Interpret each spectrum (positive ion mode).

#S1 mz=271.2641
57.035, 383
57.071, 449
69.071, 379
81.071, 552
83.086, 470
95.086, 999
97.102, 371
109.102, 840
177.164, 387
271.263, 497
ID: Likely formula C17H34O2 ([M+H]+, ion C17H35O2+). Class: Fatty Acyls. Eluted at 3909 s.
Peak assignments: 57.035 C3H5O+; 57.071 C4H9+; 69.071 C5H9+; 81.071 C6H9+; 83.086 C6H11+; 95.086 C7H11+; 97.102 C7H13+; 109.102 C8H13+; 271.263 precursor

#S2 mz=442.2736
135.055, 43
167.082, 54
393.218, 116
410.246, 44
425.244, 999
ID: Composition C25H36N3O4+; not identified further. Eluted at 3908 s.
Peak assignments: 135.055 C7H7N2O+; 167.082 C8H11N2O2+; 393.218 C24H29N2O3+ loss of CH7NO; 410.246 C24H32N3O3+ loss of CH4O; 425.244 C25H33N2O4+ loss of NH3

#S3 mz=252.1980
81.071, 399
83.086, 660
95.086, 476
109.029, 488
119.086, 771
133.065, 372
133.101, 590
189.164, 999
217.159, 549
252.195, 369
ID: Composition C15H26NO2+; not identified further. Eluted at 3909 s.
Peak assignments: 81.071 C6H9+; 83.086 C6H11+; 95.086 C7H11+; 109.029 C6H5O2+; 119.086 C9H11+; 133.065 C9H9O+; 133.101 C10H13+; 189.164 C14H21+ loss of CH5NO2; 217.159 C15H21O+ loss of H2O + NH3; 252.195 precursor

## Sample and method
Organism: Streptomyces coelicolor
MS platform: Diones UltiMate 3000
Preparation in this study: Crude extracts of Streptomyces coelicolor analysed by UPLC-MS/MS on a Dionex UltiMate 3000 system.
Title: Streptomyces data August 2019
Keywords: Streptomyces
Accession: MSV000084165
